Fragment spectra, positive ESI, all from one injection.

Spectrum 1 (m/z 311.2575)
95.086;100 C7H11+ / 81.070;91 C6H9+ / 293.248;75 C19H33O2+ / 109.101;65 C8H13+ / 83.086;61 C6H11+ / 69.070;53 C5H9+ / 57.070;53 C4H9+ / 121.101;45 C9H13+ / 123.117;43 C9H15+ / 135.117;33 C10H15+
The ion is C19H35O3+. Confidence 1.00. Elutes at 4.8 min.

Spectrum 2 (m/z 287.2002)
191.107;100 C12H15O2+ / 269.190;65 C19H25O+ / 287.201;47 C19H27O2+ (precursor) / 201.128;45 C14H17O+ / 173.096;26 C12H13O+ / 69.070;17 C5H9+ / 213.128;16 C15H17O+ / 209.133;13 C16H17+ / 95.086;12 C7H11+ / 245.154;10 C16H21O2+
The ion is C19H27O2+. Confidence 1.00. Elutes at 4.8 min.

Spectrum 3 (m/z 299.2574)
83.086;100 C6H11+ / 97.101;95 C7H13+ / 95.086;89 C7H11+ / 69.070;87 C5H9+ / 281.190;77 / 81.070;76 C6H9+ / 109.101;64 C8H13+ / 57.070;56 C4H9+ / 71.086;47 C5H11+ / 211.112;45
The ion is C18H35O3+. Confidence 1.00. Elutes at 4.8 min.

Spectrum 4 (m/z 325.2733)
307.262;100 C20H35O2+ / 95.086;72 C7H11+ / 293.211;64 / 109.101;63 C8H13+ / 81.070;62 C6H9+ / 123.117;51 C9H15+ / 83.086;32 C6H11+ / 69.070;30 C5H9+ / 121.101;26 C9H13+ / 97.101;25 C7H13+
The ion is C20H37O3+. Confidence 1.00. Elutes at 4.8 min.

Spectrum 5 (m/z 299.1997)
281.190;100 C20H25O+ / 211.112;42 C15H15O+ / 239.180;36 C18H23+ / 253.159;36 C18H21O+ / 239.143;33 C17H19O+ / 299.200;23 C20H27O2+ (precursor) / 197.132;22 C15H17+ / 199.112;20 C14H15O+ / 221.133;11 C17H17+ / 197.096;10 C14H13O+
The ion is C20H27O2+. Confidence 1.00. Elutes at 4.9 min.

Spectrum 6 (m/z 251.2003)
125.096;100 C8H13O+ / 81.070;93 C6H9+ / 251.201;82 C16H27O2+ (precursor) / 95.086;75 C7H11+ / 113.096;64 C7H13O+ / 85.101;56 C6H13+ / 109.101;54 C8H13+ / 121.101;51 C9H13+ / 67.055;49 C5H7+ / 55.018;45 C3H3O+
The ion is C16H27O2+. Confidence 1.00. Elutes at 4.9 min.

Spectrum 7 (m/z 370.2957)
81.070;100 C6H9+ / 95.086;87 C7H11+ / 333.278;77 / 351.290;61 / 83.086;59 C6H11+ / 109.101;59 C8H13+ / 353.246;55 / 121.101;54 C9H13+ / 135.117;48 C10H15+ / 334.282;43
Likely formula C21H36O4 ([M+NH4]+, ion C21H40NO4+). Confidence 0.94. Elutes at 4.9 min.

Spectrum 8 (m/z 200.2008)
200.201;100 C12H26NO+ (precursor) / 69.070;26 C5H9+ / 70.065;22 C4H8N+ / 84.081;22 C5H10N+ / 83.086;22 C6H11+ / 55.055;20 C4H7+ / 131.974;18 / 128.951;18 / 74.097;16 C4H12N+ / 146.962;11
Likely formula C12H25NO ([M+H]+, ion C12H26NO+). Confidence 0.92. Elutes at 4.9 min.

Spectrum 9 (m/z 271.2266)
113.096;100 C7H13O+ / 95.086;93 C7H11+ / 81.070;89 C6H9+ / 109.101;76 C8H13+ / 83.086;68 C6H11+ / 57.070;68 C4H9+ / 97.101;65 C7H13+ / 85.101;62 C6H13+ / 69.070;61 C5H9+ / 123.117;53 C9H15+
Likely formula C16H30O3 ([M+H]+, ion C16H31O3+). Class: Fatty Acyls. Confidence 0.93. Elutes at 4.9 min.

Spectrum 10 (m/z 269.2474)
69.070;100 C5H9+ / 83.086;92 C6H11+ / 97.101;86 C7H13+ / 135.117;85 C10H15+ / 95.086;68 C7H11+ / 81.070;66 C6H9+ / 57.070;64 C4H9+ / 121.101;56 C9H13+ / 219.211;48 C16H27+ / 109.101;47 C8H13+
The ion is C17H33O2+. Class: Fatty Acyls. Confidence 1.00. Elutes at 4.9 min.
Possible structures for C17H34O3 [M+H-H2O]+ (probability): methyl 7-hydroxyhexadecanoate, CCCCCCCCCC(O)CCCCCC(=O)OC 0.07; methyl 10-hydroxyhexadecanoate, CCCCCCC(O)CCCCCCCCC(=O)OC 0.07; methyl 8-hydroxyhexadecanoate, CCCCCCCCC(O)CCCCCCC(=O)OC 0.06; methyl 6-hydroxyhexadecanoate, CCCCCCCCCCC(O)CCCCC(=O)OC 0.05; methyl 9-hydroxyhexadecanoate, CCCCCCCC(O)CCCCCCCC(=O)OC 0.03; none of these 0.72

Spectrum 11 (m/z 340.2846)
340.286;100 C20H38NO3+ (precursor) / 60.045;32 C2H6NO+ / 298.274;24 C18H36NO2+ / 69.070;17 C5H9+ / 97.101;15 C7H13+ / 81.070;15 C6H9+ / 83.086;15 C6H11+ / 109.101;14 C8H13+ / 95.086;13 C7H11+ / 280.263;13 C18H34NO+
Likely formula C20H37NO3 ([M+H]+, ion C20H38NO3+). Class: Fatty Acyls. Confidence 0.79. Elutes at 5.0 min.

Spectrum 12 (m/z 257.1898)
257.190;100 C18H25O+ (precursor) / 169.101;22 C13H13+ / 123.117;13 C9H15+ / 119.049;8 C8H7O+ / 183.117;7 C14H15+ / 161.096;7 C11H13O+ / 83.086;5 C6H11+ / 155.086;4 C12H11+ / 239.180;3 C18H23+ / 145.102;3 C11H13+
The ion is C18H25O+. Class: Prenol lipids. Confidence 1.00. Elutes at 5.0 min.

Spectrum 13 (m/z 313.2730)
95.086;100 C7H11+ / 83.086;78 C6H11+ / 81.070;77 C6H9+ / 109.101;72 C8H13+ / 97.101;69 C7H13+ / 69.070;54 C5H9+ / 111.117;39 C8H15+ / 123.117;33 C9H15+ / 57.070;29 C4H9+ / 277.252;27 C19H33O+
The ion is C19H37O3+. Class: Fatty Acyls. Confidence 1.00. Elutes at 5.0 min.

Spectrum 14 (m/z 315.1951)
315.196;100 C20H27O3+ (precursor) / 177.055;15 C10H9O3+ / 123.117;12 C9H15+ / 297.185;8 C20H25O2+ / 83.086;4 C6H11+ / 95.086;4 C7H11+ / 81.070;3 C6H9+ / 227.107;3 C15H15O2+ / 245.117;3 C15H17O3+ / 69.070;3 C5H9+
The ion is C20H27O3+. Confidence 1.00. Elutes at 5.0 min.

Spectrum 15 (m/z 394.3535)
89.060;100 / 195.123;89 C8H19O5+ / 133.086;53 / 57.070;45 C4H9+ / 71.086;38 C5H11+ / 85.101;30 C6H13+ / 95.086;25 C7H11+ / 377.330;22 / 81.070;20 C6H9+ / 109.101;17 C8H13+
Likely formula C21H44O5 ([M+NH4]+, ion C21H48NO5+). Class: Organooxygen compounds. Confidence 0.94. Elutes at 5.1 min.
Possible structures for C21H44O5 [M+NH4]+ (probability): 2-[2-[2-(2-tridecoxyethoxy)ethoxy]ethoxy]ethanol, CCCCCCCCCCCCCOCCOCCOCCOCCO 0.30; 2-[2-[2-[2-(11-methyldodecoxy)ethoxy]ethoxy]ethoxy]ethanol, CC(C)CCCCCCCCCCOCCOCCOCCOCCO 0.05; none of these 0.65

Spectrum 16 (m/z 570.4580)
89.060;100 C4H9O2+ / 133.086;64 C6H13O3+ / 371.228;24 C16H35O9+ / 177.112;19 C8H17O4+ / 87.044;5 C4H7O2+ / 71.086;5 C5H11+ / 101.071;4 / 59.061;4 / 283.175;3 / 57.070;3
Likely formula C29H60O9 ([M+NH4]+, ion C29H64NO9+). Class: Organooxygen compounds. Confidence 0.96. Elutes at 5.1 min.
Possible structures for C29H60O9 [M+NH4]+ (probability): CCCCCCCCCCCC(C)OCCOCCOCCOCCOCCOCCOCCOCCO 0.26; CCCCCCCCCCCCCOCCOCCOCCOCCOCCOCCOCCOCCO 0.14; CCCCCCCCCCC(CC)OCCOCCOCCOCCOCCOCCOCCOCCO (in silico) 0.04; CCCCCCC(CCCCCC)OCCOCCOCCOCCOCCOCCOCCOCCO (in silico) 0.03; none of these 0.53

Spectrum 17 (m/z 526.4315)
89.060;100 / 133.086;72 / 327.201;31 C14H31O8+ / 177.112;17 / 57.070;6 C4H9+ / 71.086;5 C5H11+ / 239.150;4 / 59.061;3
Likely formula C27H56O8 ([M+NH4]+, ion C27H60NO8+). Class: Organooxygen compounds. Confidence 0.98. Elutes at 5.1 min.
Possible structures for C27H56O8 [M+NH4]+ (probability): CCCCCCCCCCCCCOCCOCCOCCOCCOCCOCCOCCO 0.19; CCCCCCCCCCCC(C)OCCOCCOCCOCCOCCOCCOCCO (in silico) 0.10; none of these 0.71

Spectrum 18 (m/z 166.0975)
124.087;100 C6H10N3+ / 166.097;47 C8H12N3O+ (precursor) / 148.087;15 C8H10N3+ / 125.082;12 / 83.060;10 C4H7N2+ / 125.071;9 C6H9N2O+ / 69.034;7 C4H5O+ / 84.045;6 C4H6NO+ / 84.960;6 / 149.071;4
Likely formula C8H11N3O ([M+H]+, ion C8H12N3O+). Confidence 0.87. Elutes at 5.2 min.
Possible structures for C8H11N3O [M+H]+ (probability): N-(2,5-dimethylpyrimidin-4-yl)acetamide, CC(=O)Nc1nc(C)ncc1C (in silico) 0.09; CC(=O)Nc1cnc(C)nc1C (in silico) 0.04; CC(=O)Nc1nc(C)cnc1C (in silico) 0.04; none of these 0.83

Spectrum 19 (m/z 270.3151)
270.315;100 C18H40N+ (precursor) / 57.070;37 C4H9+ / 71.086;29 C5H11+ / 85.101;16 C6H13+ / 147.080;6 / 60.045;5 / 253.193;2 / 83.086;2 C6H11+ / 81.070;2 / 97.101;2 C7H13+
The ion is C18H40N+. Class: Organonitrogen compounds. Confidence 1.00. Elutes at 5.2 min.

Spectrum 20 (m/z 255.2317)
57.070;100 C4H9+ / 69.070;90 C5H9+ / 83.086;90 C6H11+ / 97.101;73 C7H13+ / 219.211;68 C16H27+ / 71.086;66 C5H11+ / 95.086;65 C7H11+ / 135.117;62 C10H15+ / 149.133;62 / 121.101;58 C9H13+
The ion is C16H31O2+. Class: Fatty Acyls. Confidence 1.00. Elutes at 5.3 min.

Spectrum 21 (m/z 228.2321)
228.232;100 C14H30NO+ (precursor) / 84.081;14 C5H10N+ / 69.070;12 C5H9+ / 55.055;11 C4H7+ / 83.086;9 C6H11+ / 97.101;7 C7H13+ / 70.065;7 C4H8N+ / 57.070;6 C4H9+ / 119.975;6 / 163.965;5
Likely formula C14H29NO ([M+H]+, ion C14H30NO+). Confidence 0.88. Elutes at 5.4 min.

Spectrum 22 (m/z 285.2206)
285.221;100 C20H29O+ (precursor) / 123.117;16 C9H15+ / 147.080;12 C10H11O+ / 197.133;11 C15H17+ / 243.174;7 C17H23O+ / 155.086;6 C12H11+ / 189.127;5 C13H17O+ / 225.164;5 C17H21+ / 83.086;4 C6H11+ / 169.101;4 C13H13+
Likely formula C20H28O ([M+H]+, ion C20H29O+). Class: Prenol lipids. Confidence 0.81. Elutes at 5.4 min.
Possible structures for C20H28O [M+H]+ (probability): 7-Dehydroabietanone, CC(C)c1ccc2c(c1)C(=O)CC1C(C)(C)CCCC21C 0.49; none of these 0.51

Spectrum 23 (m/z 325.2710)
325.274;100 C20H37O3+ (precursor) / 57.070;52 C4H9+ / 81.070;42 C6H9+ / 109.101;40 C8H13+ / 95.086;38 C7H11+ / 69.070;38 C5H9+ / 71.086;35 C5H11+ / 83.086;35 C6H11+ / 97.101;32 C7H13+ / 135.117;26 C10H15+
The ion is C20H37O3+. Confidence 1.00. Elutes at 5.4 min.

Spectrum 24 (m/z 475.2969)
363.172;100 C20H28O4P+ / 251.047;82 C12H12O4P+ / 307.109;71 C16H20O4P+ / 57.070;19 C4H9+ / 419.235;16 C24H36O4P+ / 364.175;9 / 308.112;6 / 252.050;4
Likely formula C28H43O4P ([M+H]+, ion C28H44O4P+). Class: Organic phosphoric acids and derivatives. Confidence 0.90. Elutes at 5.5 min.
Possible structures for C28H43O4P [M+H]+ (probability): bis(2,4-ditert-butylphenyl) hydrogen phosphate, CC(C)(C)c1ccc(OP(=O)(O)Oc2ccc(C(C)(C)C)cc2C(C)(C)C)c(C(C)(C)C)c1 0.30; bis(2,6-ditert-butylphenyl) hydrogen phosphate, CC(C)(C)c1cccc(C(C)(C)C)c1OP(=O)(O)Oc1c(C(C)(C)C)cccc1C(C)(C)C 0.07; CC(C)(C)CC(C)(C)c1ccc(OP(=O)(O)Oc2ccc(C(C)(C)CC(C)(C)C)cc2)cc1 0.04; bis(3,5-ditert-butylphenyl) hydrogen phosphate, CC(C)(C)c1cc(OP(=O)(O)Oc2cc(C(C)(C)C)cc(C(C)(C)C)c2)cc(C(C)(C)C)c1 0.03; none of these 0.56

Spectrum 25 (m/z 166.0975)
124.087;100 C6H10N3+ / 166.097;46 C8H12N3O+ (precursor) / 83.061;12 C4H7N2+ / 125.082;11 / 125.071;10 C6H9N2O+ / 148.087;8 C8H10N3+ / 84.045;5 C4H6NO+ / 149.072;5 C8H9N2O+ / 107.060;4 C6H7N2+ / 69.034;4
The ion is C8H12N3O+. Confidence 0.99. Elutes at 5.5 min.

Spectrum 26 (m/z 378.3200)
73.029;100 C3H5O2+ / 151.097;43 C6H15O4+ / 89.060;41 / 57.070;37 C4H9+ / 71.086;25 C5H11+ / 85.101;17 C6H13+ / 361.310;14 / 95.086;13 C7H11+ / 179.092;12 C7H15O5+ / 109.101;11 C8H13+
Likely formula C20H40O5 ([M+NH4]+, ion C20H44NO5+). Confidence 0.93. Elutes at 5.6 min.
Possible structures for C20H40O5 [M+NH4]+ (probability): CCCCCCCCCCCCCOCCOCCOCCOC=O (in silico) 0.17; none of these 0.83

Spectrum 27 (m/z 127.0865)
127.087;100 C6H11N2O+ (precursor) / 59.061;84 C2H7N2+ / 85.040;74 C3H5N2O+ / 85.076;57 C4H9N2+ / 69.034;22 C4H5O+ / 68.050;18 C4H6N+ / 99.092;18 C5H11N2+ / 86.060;14 C4H8NO+ / 82.065;13 C5H8N+ / 86.096;12
Likely formula C6H10N2O ([M+H]+, ion C6H11N2O+). Confidence 0.91. Elutes at 5.8 min.
Possible structures for C6H10N2O [M+H]+ (probability): 2,4-dimethyl-4,5-dihydro-1H-pyrimidin-6-one, CC1=NC(C)CC(=O)N1 0.27; 2-methyl-1,4,5,6-tetrahydro-1,3-diazepin-7-one, CC1=NCCCC(=O)N1 0.06; none of these 0.67

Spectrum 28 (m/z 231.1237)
231.124;100 C12H15N4O+ (precursor) / 148.087;13 C8H10N3+ / 149.071;13 C8H9N2O+ / 190.097;11 C10H12N3O+ / 189.114;11 C10H13N4+ / 150.066;11 C7H8N3O+ / 107.061;8 C6H7N2+ / 83.060;4 C4H7N2+ / 184.889;3 / 125.071;2 C6H9N2O+
The ion is C12H15N4O+. Confidence 1.00. Elutes at 5.8 min.

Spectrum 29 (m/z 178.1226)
178.122;100 C11H16NO+ (precursor) / 119.049;46 C8H7O+ / 58.066;24 C3H8N+ / 136.088;18 C9H12O+• / 88.022;13 / 91.054;13 C7H7+ / 137.071;13 / 126.066;12 / 137.107;11 / 155.975;11
The ion is C11H16NO+. Confidence 1.00. Elutes at 5.8 min.
Possible structures for C11H16NO [M]+ (probability): trimethyl(phenacyl)azanium, C[N+](C)(C)CC(=O)c1ccccc1 0.40; (2-formylphenyl)methyl-trimethylazanium, C[N+](C)(C)Cc1ccccc1C=O 0.14; (3-formylphenyl)methyl-trimethylazanium, C[N+](C)(C)Cc1cccc(C=O)c1 0.10; (4-formylphenyl)methyl-trimethylazanium, C[N+](C)(C)Cc1ccc(C=O)cc1 0.03; none of these 0.33

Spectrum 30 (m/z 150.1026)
150.102;100 C8H12N3+ (precursor) / 109.076;36 C6H9N2+ / 133.076;24 C8H9N2+ / 110.084;19 / 68.050;17 C4H6N+ / 110.060;12 / 87.004;11 / 123.091;8 C7H11N2+ / 89.060;6 / 83.060;6 C4H7N2+
The ion is C8H12N3+. Confidence 0.99. Elutes at 5.9 min.

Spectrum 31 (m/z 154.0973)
154.097;100 C7H12N3O+ (precursor) / 126.066;86 C5H8N3O+ / 112.087;22 C5H10N3+ / 136.087;14 C7H10N3+ / 70.066;13 C4H8N+ / 113.107;11 / 113.071;11 C5H9N2O+ / 112.050;10 C4H6N3O+ / 109.076;10 C6H9N2+ / 59.061;9 C2H7N2+
Likely formula C7H11N3O ([M+H]+, ion C7H12N3O+). Confidence 0.86. Elutes at 5.9 min.
Possible structures for C7H11N3O [M+H]+ (probability): N-Acetylhistamine, CC(=O)NCCc1c[nH]cn1 0.23; none of these 0.77

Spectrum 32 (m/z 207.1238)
165.114;100 C8H13N4+ / 207.125;35 C10H15N4O+ (precursor) / 166.098;34 C8H12N3O+ / 124.087;25 C6H10N3+ / 148.087;23 C8H10N3+ / 83.061;22 C4H7N2+ / 149.071;15 C8H9N2O+ / 190.098;11 C10H12N3O+ / 73.065;6 C4H9O+ / 115.964;6
The ion is C10H15N4O+. Confidence 1.00. Elutes at 5.9 min.

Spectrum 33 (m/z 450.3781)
89.060;100 / 73.029;88 C3H5O2+ / 195.123;76 C8H19O5+ / 71.086;48 C5H11+ / 133.086;37 / 57.070;36 C4H9+ / 85.101;31 C6H13+ / 405.358;11 C23H49O5+ / 83.086;9 C6H11+ / 109.101;9 C8H13+
Likely formula C24H48O6 ([M+NH4]+, ion C24H52NO6+). Class: Carboxylic acids and derivatives. Confidence 0.97. Elutes at 5.9 min.
Possible structures for C24H48O6 [M+NH4]+ (probability): CCCCCCCCCCCCCCCOCCOCCOCCOCCOC=O (in silico) 0.20; none of these 0.80

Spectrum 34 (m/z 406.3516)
73.029;100 C3H5O2+ / 151.097;37 C6H15O4+ / 89.060;36 / 71.086;15 C5H11+ / 179.092;8 C7H15O5+ / 57.070;8 C4H9+ / 85.101;5 C6H13+ / 201.814;3
Likely formula C22H44O5 ([M+NH4]+, ion C22H48NO5+). Confidence 0.92. Elutes at 6.0 min.
Possible structures for C22H44O5 [M+NH4]+ (probability): CCCCCCCCCCCCCCCOCCOCCOCCOC=O (in silico) 0.16; none of these 0.84

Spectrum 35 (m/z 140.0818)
140.082;100 C6H10N3O+ (precursor) / 56.050;20 C3H6N+ / 99.055;19 C4H7N2O+ / 116.972;11 / 99.092;7 / 98.060;5 C5H8NO+ / 98.096;5 / 98.071;4 C4H8N3+ / 82.065;3 C5H8N+ / 59.061;3 C2H7N2+
The ion is C6H10N3O+. Confidence 0.99. Elutes at 6.1 min.

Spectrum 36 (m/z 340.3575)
340.358;100 C22H46NO+ (precursor) / 88.076;22 C4H10NO+ / 57.070;3 C4H9+ / 247.278;1 / 325.330;1 / 169.903;1 / 214.873;1 / 56.910;1 / 171.938;1 / 148.846;1
The ion is C22H46NO+. Confidence 0.92. Elutes at 6.2 min.
Possible structures for C22H45NO [M+H]+ (probability): Docosanamide, CCCCCCCCCCCCCCCCCCCCCC(N)=O 0.20; 4-octadecylmorpholine, CCCCCCCCCCCCCCCCCCN1CCOCC1 0.09; 4-(16-methylheptadecyl)morpholine, CC(C)CCCCCCCCCCCCCCCN1CCOCC1 0.05; none of these 0.66

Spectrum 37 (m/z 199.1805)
74.097;100 C4H12N+ / 158.154;31 C9H20NO+ / 100.076;31 C5H10NO+ / 170.178;28 / 141.138;22 C8H17N2+ / 199.181;13 C11H23N2O+ (precursor) / 132.991;10 / 117.960;9 / 139.086;9 / 131.996;7
The ion is C11H23N2O+. Confidence 0.98. Elutes at 6.3 min.

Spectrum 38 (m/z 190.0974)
190.097;100 C10H12N3O+ (precursor) / 125.071;53 C6H9N2O+ / 107.060;48 C6H7N2+ / 84.045;29 C4H6NO+ / 123.972;26 / 121.973;18 / 148.087;16 C8H10N3+ / 122.964;12 / 66.034;10 C4H4N+ / 120.949;9
Likely formula C10H11N3O ([M+H]+, ion C10H12N3O+). Confidence 0.91. Elutes at 6.4 min.
Possible structures for C10H11N3O [M+H]+ (probability): Cc1cc(C)n2c(=O)cc(C)nc2n1 (in silico) 0.20; none of these 0.80

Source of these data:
Source given for the study: environmental samples
MS platform: Q Exactive
Preparation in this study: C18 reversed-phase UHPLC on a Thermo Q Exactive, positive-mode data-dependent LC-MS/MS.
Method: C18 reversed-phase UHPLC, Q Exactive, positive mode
Dataset: EMP 500 Metabolomics
